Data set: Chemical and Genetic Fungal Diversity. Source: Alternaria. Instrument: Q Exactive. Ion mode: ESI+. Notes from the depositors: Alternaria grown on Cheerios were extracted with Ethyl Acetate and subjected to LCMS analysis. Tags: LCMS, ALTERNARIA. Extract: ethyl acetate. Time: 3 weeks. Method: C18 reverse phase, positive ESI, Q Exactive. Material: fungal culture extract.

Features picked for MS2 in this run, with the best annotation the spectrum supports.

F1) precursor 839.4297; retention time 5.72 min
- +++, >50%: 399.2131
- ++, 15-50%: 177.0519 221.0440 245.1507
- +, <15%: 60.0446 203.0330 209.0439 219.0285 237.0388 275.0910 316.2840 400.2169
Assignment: Unassigned.

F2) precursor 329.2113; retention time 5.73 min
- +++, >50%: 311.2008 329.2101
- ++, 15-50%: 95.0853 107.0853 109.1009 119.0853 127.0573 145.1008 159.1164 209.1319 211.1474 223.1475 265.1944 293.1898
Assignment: Level 3: related to the [M+H-H2O]+ ion of 5,9-dimethyltetracyclo[11.2.1.0,.0,]hexadecane-5,14-dicarboxylic acid, CC1(C(=O)O)CCCC2(C)C3CCC4CC3(CCC12)CC4C(=O)O, with +C (+12.0000 Da). Ion formula C21H29O3+. Treat the relationship as a lead only.
Peak formulas, by exact mass: 95.0853 C7H11+ | 107.0853 C8H11+ | 119.0853 C9H11+ | 145.1008 C11H13+ (C10H16O3 lost) | 159.1164 C12H15+ (C9H14O3 lost) | 209.1319 C16H17+ (C5H12O3 lost) | 211.1474 C16H19+ (C5H10O3 lost) | 223.1475 C17H19+ (C4H10O3 lost) | 265.1944 C20H25+ (CH2O2 + H2O lost) | 293.1898 C21H25O+ (2 H2O lost) | 311.2008 C21H27O2+ (H2O lost) | 329.2101 precursor

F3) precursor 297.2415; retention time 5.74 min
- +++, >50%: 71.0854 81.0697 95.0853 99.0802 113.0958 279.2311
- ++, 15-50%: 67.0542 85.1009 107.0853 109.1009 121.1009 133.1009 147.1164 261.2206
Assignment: Ion formula C18H33O3+; adduct and structure open.
Peak formulas, by exact mass: 67.0542 C5H7+ | 71.0854 C5H11+ | 81.0697 C6H9+ | 85.1009 C6H13+ | 95.0853 C7H11+ | 99.0802 C6H11O+ (C12H22O2 lost) | 107.0853 C8H11+ (C10H22O3 lost) | 109.1009 C8H13+ (C10H20O3 lost) | 113.0958 C7H13O+ (C11H20O2 lost) | 133.1009 C10H13+ (C8H20O3 lost) | 147.1164 C11H15+ (C7H18O3 lost) | 261.2206 C18H29O+ (2 H2O lost) | 279.2311 C18H31O2+ (H2O lost)

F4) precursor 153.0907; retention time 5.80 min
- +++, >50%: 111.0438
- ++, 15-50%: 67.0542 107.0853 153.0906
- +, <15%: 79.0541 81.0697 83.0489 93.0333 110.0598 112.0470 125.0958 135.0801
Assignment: Ion formula C9H13O2+; adduct and structure open.
Peak formulas, by exact mass: 67.0542 C5H7+ (C4H6O2 lost) | 79.0541 C6H7+ (C3H6O2 lost) | 81.0697 C6H9+ (C3H4O2 lost) | 83.0489 C5H7O+ (C4H6O lost) | 93.0333 C6H5O+ (C3H8O lost) | 107.0853 C8H11+ (CH2O2 lost) | 111.0438 C6H7O2+ (C3H6 lost) | 125.0958 C8H13O+ (CO lost) | 135.0801 C9H11O+ (H2O lost) | 153.0906 precursor

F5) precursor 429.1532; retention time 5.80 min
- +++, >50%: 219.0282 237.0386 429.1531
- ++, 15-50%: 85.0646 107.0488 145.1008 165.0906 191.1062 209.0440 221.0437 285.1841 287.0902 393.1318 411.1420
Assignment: Ion formula C23H25O8+; adduct and structure open.
Peak formulas, by exact mass: 85.0646 C5H9O+ | 107.0488 C7H7O+ | 145.1008 C11H13+ | 165.0906 C10H13O2+ | 191.1062 C12H15O2+ | 209.0440 C10H9O5+ | 219.0282 C11H7O5+ | 221.0437 C11H9O5+ | 237.0386 C11H9O6+ (C12H16O2 lost) | 287.0902 C16H15O5+ (C7H10O3 lost) | 393.1318 C23H21O6+ (2 H2O lost) | 411.1420 C23H23O7+ (H2O lost) | 429.1531 precursor

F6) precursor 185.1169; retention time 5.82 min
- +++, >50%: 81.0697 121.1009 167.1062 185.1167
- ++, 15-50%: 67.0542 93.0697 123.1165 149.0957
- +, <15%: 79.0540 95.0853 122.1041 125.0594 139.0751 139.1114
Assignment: Likely formula C10H16O3 ([M+H]+, ion C10H17O3+).
Peak formulas, by exact mass: 67.0542 C5H7+ (C5H10O3 lost) | 79.0540 C6H7+ (C4H10O3 lost) | 81.0697 C6H9+ (C4H8O3 lost) | 93.0697 C7H9+ (C3H8O3 lost) | 95.0853 C7H11+ (C3H6O3 lost) | 123.1165 C9H15+ (CH2O3 lost) | 125.0594 C7H9O2+ (C3H8O lost) | 139.0751 C8H11O2+ (C2H6O lost) | 139.1114 C9H15O+ (CH2O2 lost) | 149.0957 C10H13O+ (2 H2O lost) | 167.1062 C10H15O2+ (H2O lost) | 185.1167 precursor

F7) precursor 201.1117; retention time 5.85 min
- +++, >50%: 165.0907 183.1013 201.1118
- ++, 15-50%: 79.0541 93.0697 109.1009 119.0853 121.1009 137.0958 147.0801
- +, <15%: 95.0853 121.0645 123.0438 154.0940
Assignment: Likely formula C10H16O4 ([M+H]+, ion C10H17O4+).
Peak formulas, by exact mass: 79.0541 C6H7+ (C4H10O4 lost) | 93.0697 C7H9+ (C3H8O4 lost) | 95.0853 C7H11+ (C3H6O4 lost) | 109.1009 C8H13+ (C2H4O4 lost) | 119.0853 C9H11+ (CH6O4 lost) | 121.0645 C8H9O+ (C2H8O3 lost) | 123.0438 C7H7O2+ (C3H10O2 lost) | 137.0958 C9H13O+ (CH2O2 + H2O lost) | 147.0801 C10H11O+ (3 H2O lost) | 165.0907 C10H13O2+ (2 H2O lost) | 183.1013 C10H15O3+ (H2O lost) | 201.1118 precursor

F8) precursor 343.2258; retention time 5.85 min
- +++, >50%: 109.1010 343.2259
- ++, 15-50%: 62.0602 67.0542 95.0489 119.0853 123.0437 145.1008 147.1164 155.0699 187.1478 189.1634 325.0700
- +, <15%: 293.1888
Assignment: Ion formula C22H31O3+; adduct and structure open.
Peak formulas, by exact mass: 67.0542 C5H7+ | 95.0489 C6H7O+ | 109.1010 C8H13+ | 119.0853 C9H11+ | 123.0437 C7H7O2+ | 145.1008 C11H13+ (C11H18O3 lost) | 147.1164 C11H15+ (C11H16O3 lost) | 155.0699 C8H11O3+ (C14H20 lost) | 187.1478 C14H19+ (C8H12O3 lost) | 189.1634 C14H21+ (C8H10O3 lost) | 293.1888 C21H25O+ (CH6O2 lost) | 343.2259 precursor

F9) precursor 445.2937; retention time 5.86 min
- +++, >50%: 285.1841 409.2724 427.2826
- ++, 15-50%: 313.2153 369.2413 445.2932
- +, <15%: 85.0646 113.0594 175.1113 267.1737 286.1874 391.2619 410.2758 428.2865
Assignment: Ion formula C27H41O5+; adduct and structure open. Likely class: Steroids and steroid derivatives.
Peak formulas, by exact mass: 85.0646 C5H9O+ | 113.0594 C6H9O2+ | 175.1113 C12H15O+ | 267.1737 C19H23O+ (C8H18O4 lost) | 285.1841 C19H25O2+ (C8H16O3 lost) | 313.2153 C21H29O2+ (C6H12O3 lost) | 369.2413 C24H33O3+ (C3H8O2 lost) | 391.2619 C27H35O2+ (3 H2O lost) | 409.2724 C27H37O3+ (2 H2O lost) | 427.2826 C27H39O4+ (H2O lost) | 445.2932 precursor

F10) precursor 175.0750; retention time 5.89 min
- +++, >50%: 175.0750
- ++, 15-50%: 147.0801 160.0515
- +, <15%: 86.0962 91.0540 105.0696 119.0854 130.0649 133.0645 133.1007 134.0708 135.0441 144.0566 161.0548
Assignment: Ion formula C11H11O2+; adduct and structure open.
Peak formulas, by exact mass: 91.0540 C7H7+ (C4H4O2 lost) | 105.0696 C8H9+ (C3H2O2 lost) | 119.0854 C9H11+ (C2O2 lost) | 133.0645 C9H9O+ (C2H2O lost) | 147.0801 C10H11O+ (CO lost) | 160.0515 C10H8O2+• | 175.0750 precursor

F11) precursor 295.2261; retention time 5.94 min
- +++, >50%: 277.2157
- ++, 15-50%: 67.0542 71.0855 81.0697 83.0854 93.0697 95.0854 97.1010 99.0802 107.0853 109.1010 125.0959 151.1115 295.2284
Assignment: Ion formula C18H31O3+; adduct and structure open.
Peak formulas, by exact mass: 67.0542 C5H7+ | 71.0855 C5H11+ | 81.0697 C6H9+ | 83.0854 C6H11+ | 93.0697 C7H9+ | 95.0854 C7H11+ | 97.1010 C7H13+ (C11H18O3 lost) | 99.0802 C6H11O+ (C12H20O2 lost) | 107.0853 C8H11+ (C10H20O3 lost) | 109.1010 C8H13+ (C10H18O3 lost) | 125.0959 C8H13O+ (C10H18O2 lost) | 151.1115 C10H15O+ (C8H16O2 lost) | 277.2157 C18H29O2+ (H2O lost) | 295.2284 precursor

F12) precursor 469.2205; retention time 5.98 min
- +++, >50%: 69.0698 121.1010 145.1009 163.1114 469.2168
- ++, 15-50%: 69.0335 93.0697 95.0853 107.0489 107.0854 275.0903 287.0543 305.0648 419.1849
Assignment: Unknown.

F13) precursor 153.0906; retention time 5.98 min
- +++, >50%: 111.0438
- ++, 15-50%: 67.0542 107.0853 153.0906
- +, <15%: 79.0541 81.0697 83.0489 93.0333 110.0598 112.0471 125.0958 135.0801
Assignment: Ion formula C9H13O2+; adduct and structure open.
Peak formulas, by exact mass: 67.0542 C5H7+ (C4H6O2 lost) | 79.0541 C6H7+ (C3H6O2 lost) | 81.0697 C6H9+ (C3H4O2 lost) | 83.0489 C5H7O+ (C4H6O lost) | 93.0333 C6H5O+ (C3H8O lost) | 107.0853 C8H11+ (CH2O2 lost) | 111.0438 C6H7O2+ (C3H6 lost) | 135.0801 C9H11O+ (H2O lost) | 153.0906 precursor

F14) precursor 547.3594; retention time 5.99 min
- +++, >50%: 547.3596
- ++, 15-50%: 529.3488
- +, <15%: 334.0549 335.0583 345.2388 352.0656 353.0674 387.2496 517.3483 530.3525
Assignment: Likely formula C30H52O7 ([M+Na]+, ion C30H52NaO7+). Likely class: Prenol lipids.
Peak formulas, by exact mass: 345.2388 C20H34NaO3+ | 529.3488 C30H50NaO6+ (H2O lost) | 547.3596 precursor

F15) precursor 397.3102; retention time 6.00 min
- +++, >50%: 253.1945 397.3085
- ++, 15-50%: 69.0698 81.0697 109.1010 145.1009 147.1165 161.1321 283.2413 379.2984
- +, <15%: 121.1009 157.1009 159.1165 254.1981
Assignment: Ion formula C27H41O2+; adduct and structure open.
Peak formulas, by exact mass: 69.0698 C5H9+ | 81.0697 C6H9+ | 109.1010 C8H13+ | 145.1009 C11H13+ | 147.1165 C11H15+ | 157.1009 C12H13+ | 159.1165 C12H15+ | 161.1321 C12H17+ | 253.1945 C19H25+ (C8H16O2 lost) | 283.2413 C21H31+ (C6H10O2 lost) | 379.2984 C27H39O+ (H2O lost) | 397.3085 precursor

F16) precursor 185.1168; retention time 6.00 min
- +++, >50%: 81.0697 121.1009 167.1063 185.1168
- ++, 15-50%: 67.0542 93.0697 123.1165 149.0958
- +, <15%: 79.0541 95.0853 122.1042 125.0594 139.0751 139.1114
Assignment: Likely formula C10H16O3 ([M+H]+, ion C10H17O3+).
Peak formulas, by exact mass: 67.0542 C5H7+ (C5H10O3 lost) | 79.0541 C6H7+ (C4H10O3 lost) | 81.0697 C6H9+ (C4H8O3 lost) | 93.0697 C7H9+ (C3H8O3 lost) | 95.0853 C7H11+ (C3H6O3 lost) | 123.1165 C9H15+ (CH2O3 lost) | 125.0594 C7H9O2+ (C3H8O lost) | 139.0751 C8H11O2+ (C2H6O lost) | 139.1114 C9H15O+ (CH2O2 lost) | 149.0958 C10H13O+ (2 H2O lost) | 167.1063 C10H15O2+ (H2O lost) | 185.1168 precursor

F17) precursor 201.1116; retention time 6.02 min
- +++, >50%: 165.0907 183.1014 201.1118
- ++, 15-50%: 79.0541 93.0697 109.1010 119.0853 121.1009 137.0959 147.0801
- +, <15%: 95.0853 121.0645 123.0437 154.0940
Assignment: Ion formula C10H17O4+; adduct and structure open.
Peak formulas, by exact mass: 79.0541 C6H7+ (C4H10O4 lost) | 93.0697 C7H9+ (C3H8O4 lost) | 95.0853 C7H11+ (C3H6O4 lost) | 109.1010 C8H13+ (C2H4O4 lost) | 119.0853 C9H11+ (CH6O4 lost) | 121.0645 C8H9O+ (C2H8O3 lost) | 123.0437 C7H7O2+ (C3H10O2 lost) | 137.0959 C9H13O+ (CH2O2 + H2O lost) | 147.0801 C10H11O+ (3 H2O lost) | 165.0907 C10H13O2+ (2 H2O lost) | 183.1014 C10H15O3+ (H2O lost) | 201.1118 precursor

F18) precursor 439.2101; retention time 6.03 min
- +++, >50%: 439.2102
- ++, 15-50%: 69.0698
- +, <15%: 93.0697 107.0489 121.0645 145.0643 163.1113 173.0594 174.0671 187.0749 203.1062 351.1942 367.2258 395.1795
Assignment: Likely formula C26H30O6 ([M+H]+, ion C26H31O6+).
Peak formulas, by exact mass: 69.0698 C5H9+ | 93.0697 C7H9+ | 107.0489 C7H7O+ | 121.0645 C8H9O+ | 145.0643 C10H9O+ | 163.1113 C11H15O+ | 173.0594 C11H9O2+ | 174.0671 C11H10O2+• | 187.0749 C12H11O2+ | 203.1062 C13H15O2+ | 351.1942 C23H27O3+ (C3H4O3 lost) | 367.2258 C24H31O3+ (C2O3 lost) | 439.2102 precursor
Candidates for C26H30O6 [M+H]+, with the chance of each: CCC(C)C=CC=CC=CC(=O)C=C(O)C1=C2CC3=C(COC(C)C3)C(=O)C2(C)OC1=O (in silico): 0.10 | other: 0.90

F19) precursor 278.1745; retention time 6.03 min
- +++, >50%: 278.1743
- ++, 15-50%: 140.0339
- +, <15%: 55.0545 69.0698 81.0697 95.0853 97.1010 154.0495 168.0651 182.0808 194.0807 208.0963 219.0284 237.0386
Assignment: Likely formula C16H23NO3 ([M+H]+, ion C16H24NO3+).
Peak formulas, by exact mass: 55.0545 C4H7+ | 69.0698 C5H9+ | 81.0697 C6H9+ (C10H15NO3 lost) | 95.0853 C7H11+ (C9H13NO3 lost) | 97.1010 C7H13+ (C9H11NO3 lost) | 140.0339 C6H6NO3+ (C10H18 lost) | 154.0495 C7H8NO3+ (C9H16 lost) | 168.0651 C8H10NO3+ (C8H14 lost) | 182.0808 C9H12NO3+ (C7H12 lost) | 194.0807 C10H12NO3+ (C6H12 lost) | 208.0963 C11H14NO3+ (C5H10 lost) | 278.1743 precursor
Candidates for C16H23NO3 [M+H]+, with the chance of each: Cordypyridone B, C=CC1(C)CC(C)CC(C)C1c1c(O)ccn(O)c1=O: 0.33 | CC1CC(C)C2c3c(ccn(O)c3=O)OC(C)C2(C)C1: 0.16 | C=CCC1CC(C)CC(C)C1c1c(O)ccn(O)c1=O: 0.12 | Hypocrellutin A, CC1CC(C)C2c3c(ccn(O)c3=O)OC(C)(C1)C2C: 0.10 | other: 0.29

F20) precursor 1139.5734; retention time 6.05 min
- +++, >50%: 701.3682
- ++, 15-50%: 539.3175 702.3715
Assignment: Not annotated.

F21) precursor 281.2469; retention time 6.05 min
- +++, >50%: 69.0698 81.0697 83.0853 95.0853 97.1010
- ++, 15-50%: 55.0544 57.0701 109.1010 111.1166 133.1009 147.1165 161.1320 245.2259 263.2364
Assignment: Ion formula C18H33O2+; adduct and structure open. Likely class: Fatty Acyls.
Peak formulas, by exact mass: 55.0544 C4H7+ | 57.0701 C4H9+ | 69.0698 C5H9+ | 81.0697 C6H9+ | 83.0853 C6H11+ (C12H22O2 lost) | 95.0853 C7H11+ (C11H22O2 lost) | 97.1010 C7H13+ (C11H20O2 lost) | 109.1010 C8H13+ (C10H20O2 lost) | 111.1166 C8H15+ (C10H18O2 lost) | 133.1009 C10H13+ (C8H20O2 lost) | 147.1165 C11H15+ (C7H18O2 lost) | 245.2259 C18H29+ (2 H2O lost) | 263.2364 C18H31O+ (H2O lost)

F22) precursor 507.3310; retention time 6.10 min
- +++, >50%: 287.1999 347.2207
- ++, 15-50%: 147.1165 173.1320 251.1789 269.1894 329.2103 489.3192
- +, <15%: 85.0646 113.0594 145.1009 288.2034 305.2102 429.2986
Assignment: Ion formula C29H47O7+; adduct and structure open.
Peak formulas, by exact mass: 85.0646 C5H9O+ | 113.0594 C6H9O2+ | 145.1009 C11H13+ | 147.1165 C11H15+ | 173.1320 C13H17+ | 251.1789 C19H23+ | 269.1894 C19H25O+ | 287.1999 C19H27O2+ | 305.2102 C19H29O3+ | 329.2103 C21H29O3+ (C8H18O4 lost) | 347.2207 C21H31O4+ (C8H16O3 lost) | 429.2986 C27H41O4+ (C2H6O3 lost) | 489.3192 C29H45O6+ (H2O lost)

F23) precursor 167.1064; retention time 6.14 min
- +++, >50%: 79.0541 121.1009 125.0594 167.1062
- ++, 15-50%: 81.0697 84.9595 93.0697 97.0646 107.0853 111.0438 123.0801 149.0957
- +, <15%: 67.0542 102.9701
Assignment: Ion formula C10H15O2+; adduct and structure open.
Peak formulas, by exact mass: 67.0542 C5H7+ (C5H8O2 lost) | 79.0541 C6H7+ (C4H8O2 lost) | 81.0697 C6H9+ (C4H6O2 lost) | 93.0697 C7H9+ (C3H6O2 lost) | 97.0646 C6H9O+ (C4H6O lost) | 107.0853 C8H11+ (C2H4O2 lost) | 111.0438 C6H7O2+ (C4H8 lost) | 123.0801 C8H11O+ (C2H4O lost) | 125.0594 C7H9O2+ (C3H6 lost) | 149.0957 C10H13O+ (H2O lost) | 167.1062 precursor

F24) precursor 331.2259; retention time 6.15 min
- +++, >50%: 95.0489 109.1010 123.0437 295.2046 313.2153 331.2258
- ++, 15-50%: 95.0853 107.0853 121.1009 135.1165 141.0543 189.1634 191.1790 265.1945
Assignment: Ion formula C21H31O3+; adduct and structure open. Likely class: Prenol lipids.
Peak formulas, by exact mass: 95.0489 C6H7O+ | 95.0853 C7H11+ | 107.0853 C8H11+ | 109.1010 C8H13+ | 123.0437 C7H7O2+ | 135.1165 C10H15+ (C11H16O3 lost) | 141.0543 C7H9O3+ (C14H22 lost) | 189.1634 C14H21+ (C7H10O3 lost) | 191.1790 C14H23+ (C7H8O3 lost) | 265.1945 C20H25+ (CH6O3 lost) | 295.2046 C21H27O+ (2 H2O lost) | 313.2153 C21H29O2+ (H2O lost) | 331.2258 precursor

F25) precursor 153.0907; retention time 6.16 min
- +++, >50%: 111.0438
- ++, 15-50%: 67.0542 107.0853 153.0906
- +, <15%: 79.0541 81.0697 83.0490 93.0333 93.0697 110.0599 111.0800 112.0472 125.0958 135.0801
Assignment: Ion formula C9H13O2+; adduct and structure open.
Peak formulas, by exact mass: 67.0542 C5H7+ (C4H6O2 lost) | 79.0541 C6H7+ (C3H6O2 lost) | 81.0697 C6H9+ (C3H4O2 lost) | 83.0490 C5H7O+ (C4H6O lost) | 93.0333 C6H5O+ (C3H8O lost) | 107.0853 C8H11+ (CH2O2 lost) | 111.0438 C6H7O2+ (C3H6 lost) | 125.0958 C8H13O+ (CO lost) | 135.0801 C9H11O+ (H2O lost) | 153.0906 precursor

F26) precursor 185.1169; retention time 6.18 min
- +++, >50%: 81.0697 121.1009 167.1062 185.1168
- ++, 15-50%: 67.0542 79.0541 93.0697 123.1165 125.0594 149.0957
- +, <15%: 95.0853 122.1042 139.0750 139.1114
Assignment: Likely formula C10H16O3 ([M+H]+, ion C10H17O3+).
Peak formulas, by exact mass: 67.0542 C5H7+ (C5H10O3 lost) | 79.0541 C6H7+ (C4H10O3 lost) | 81.0697 C6H9+ (C4H8O3 lost) | 93.0697 C7H9+ (C3H8O3 lost) | 95.0853 C7H11+ (C3H6O3 lost) | 123.1165 C9H15+ (CH2O3 lost) | 125.0594 C7H9O2+ (C3H8O lost) | 139.0750 C8H11O2+ (C2H6O lost) | 139.1114 C9H15O+ (CH2O2 lost) | 149.0957 C10H13O+ (2 H2O lost) | 167.1062 C10H15O2+ (H2O lost) | 185.1168 precursor

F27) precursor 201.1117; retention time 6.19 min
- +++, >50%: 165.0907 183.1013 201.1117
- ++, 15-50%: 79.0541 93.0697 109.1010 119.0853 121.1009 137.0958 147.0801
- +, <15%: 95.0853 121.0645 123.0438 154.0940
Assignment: Likely formula C10H16O4 ([M+H]+, ion C10H17O4+).
Peak formulas, by exact mass: 79.0541 C6H7+ (C4H10O4 lost) | 93.0697 C7H9+ (C3H8O4 lost) | 95.0853 C7H11+ (C3H6O4 lost) | 109.1010 C8H13+ (C2H4O4 lost) | 119.0853 C9H11+ (CH6O4 lost) | 121.0645 C8H9O+ (C2H8O3 lost) | 123.0438 C7H7O2+ (C3H10O2 lost) | 137.0958 C9H13O+ (CH2O2 + H2O lost) | 147.0801 C10H11O+ (3 H2O lost) | 165.0907 C10H13O2+ (2 H2O lost) | 183.1013 C10H15O3+ (H2O lost) | 201.1117 precursor

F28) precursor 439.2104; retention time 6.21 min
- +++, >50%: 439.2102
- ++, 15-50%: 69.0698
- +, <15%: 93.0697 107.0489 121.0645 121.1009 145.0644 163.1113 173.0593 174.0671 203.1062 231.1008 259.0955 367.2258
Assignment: Ion formula C26H31O6+; adduct and structure open.
Peak formulas, by exact mass: 69.0698 C5H9+ | 93.0697 C7H9+ | 107.0489 C7H7O+ | 121.0645 C8H9O+ | 145.0644 C10H9O+ | 163.1113 C11H15O+ | 173.0593 C11H9O2+ | 174.0671 C11H10O2+• | 203.1062 C13H15O2+ | 231.1008 C14H15O3+ | 259.0955 C15H15O4+ (C11H16O2 lost) | 367.2258 C24H31O3+ (C2O3 lost) | 439.2102 precursor

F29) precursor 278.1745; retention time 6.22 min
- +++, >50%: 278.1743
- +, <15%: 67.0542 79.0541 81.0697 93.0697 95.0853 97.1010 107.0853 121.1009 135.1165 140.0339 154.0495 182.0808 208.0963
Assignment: Likely formula C16H23NO3 ([M+H]+, ion C16H24NO3+).
Peak formulas, by exact mass: 67.0542 C5H7+ | 79.0541 C6H7+ (C10H17NO3 lost) | 81.0697 C6H9+ (C10H15NO3 lost) | 93.0697 C7H9+ (C9H15NO3 lost) | 95.0853 C7H11+ (C9H13NO3 lost) | 97.1010 C7H13+ (C9H11NO3 lost) | 107.0853 C8H11+ (C8H13NO3 lost) | 135.1165 C10H15+ (C6H9NO3 lost) | 140.0339 C6H6NO3+ (C10H18 lost) | 154.0495 C7H8NO3+ (C9H16 lost) | 182.0808 C9H12NO3+ (C7H12 lost) | 208.0963 C11H14NO3+ (C5H10 lost) | 278.1743 precursor
Candidates for C16H23NO3 [M+H]+, with the chance of each: Cordypyridone B, C=CC1(C)CC(C)CC(C)C1c1c(O)ccn(O)c1=O: 0.33 | CC1CC(C)C2c3c(ccn(O)c3=O)OC(C)C2(C)C1: 0.16 | C=CCC1CC(C)CC(C)C1c1c(O)ccn(O)c1=O: 0.12 | Hypocrellutin A, CC1CC(C)C2c3c(ccn(O)c3=O)OC(C)(C1)C2C: 0.10 | other: 0.29

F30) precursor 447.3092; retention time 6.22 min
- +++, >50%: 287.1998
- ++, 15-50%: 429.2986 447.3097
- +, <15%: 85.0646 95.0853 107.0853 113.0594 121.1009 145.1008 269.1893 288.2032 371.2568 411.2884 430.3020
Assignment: Ion formula C27H43O5+; adduct and structure open.
Peak formulas, by exact mass: 85.0646 C5H9O+ | 95.0853 C7H11+ | 107.0853 C8H11+ | 113.0594 C6H9O2+ | 145.1008 C11H13+ | 269.1893 C19H25O+ (C8H18O4 lost) | 287.1998 C19H27O2+ (C8H16O3 lost) | 371.2568 C24H35O3+ (C3H8O2 lost) | 411.2884 C27H39O3+ (2 H2O lost) | 429.2986 C27H41O4+ (H2O lost) | 447.3097 precursor

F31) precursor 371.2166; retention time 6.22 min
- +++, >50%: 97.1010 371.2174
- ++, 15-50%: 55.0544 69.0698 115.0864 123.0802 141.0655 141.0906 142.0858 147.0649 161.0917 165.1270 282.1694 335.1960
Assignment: Formula only (level 4): C18H30N2O6, [M+H]+.
Peak formulas, by exact mass: 55.0544 C4H7+ | 69.0698 C5H9+ | 97.1010 C7H13+ | 115.0864 C5H11N2O+ | 123.0802 C8H11O+ | 141.0655 C6H9N2O2+ | 141.0906 C8H13O2+ | 142.0858 C7H12NO2+ | 147.0649 C6H11O4+ | 161.0917 C6H13N2O3+ | 165.1270 C11H17O+ | 282.1694 C15H24NO4+ (C3H7NO2 lost) | 335.1960 C18H27N2O4+ (2 H2O lost) | 371.2174 precursor

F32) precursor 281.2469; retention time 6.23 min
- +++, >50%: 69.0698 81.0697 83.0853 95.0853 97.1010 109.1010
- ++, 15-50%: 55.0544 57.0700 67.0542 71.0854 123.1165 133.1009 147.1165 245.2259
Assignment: Ion formula C18H33O2+; adduct and structure open. Likely class: Fatty Acyls.
Peak formulas, by exact mass: 55.0544 C4H7+ | 57.0700 C4H9+ | 67.0542 C5H7+ | 69.0698 C5H9+ | 71.0854 C5H11+ | 81.0697 C6H9+ | 83.0853 C6H11+ (C12H22O2 lost) | 95.0853 C7H11+ (C11H22O2 lost) | 97.1010 C7H13+ (C11H20O2 lost) | 109.1010 C8H13+ (C10H20O2 lost) | 123.1165 C9H15+ (C9H18O2 lost) | 133.1009 C10H13+ (C8H20O2 lost) | 147.1165 C11H15+ (C7H18O2 lost) | 245.2259 C18H29+ (2 H2O lost)

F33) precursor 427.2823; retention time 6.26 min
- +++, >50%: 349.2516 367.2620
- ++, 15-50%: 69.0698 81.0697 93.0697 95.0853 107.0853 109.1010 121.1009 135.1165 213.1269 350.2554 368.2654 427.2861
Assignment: Ion formula C27H39O4+; adduct and structure open.
Peak formulas, by exact mass: 69.0698 C5H9+ | 81.0697 C6H9+ | 93.0697 C7H9+ | 95.0853 C7H11+ | 107.0853 C8H11+ | 109.1010 C8H13+ | 135.1165 C10H15+ | 213.1269 C15H17O+ | 349.2516 C25H33O+ (C2H6O3 lost) | 367.2620 C25H35O2+ (C2H4O2 lost) | 427.2861 precursor
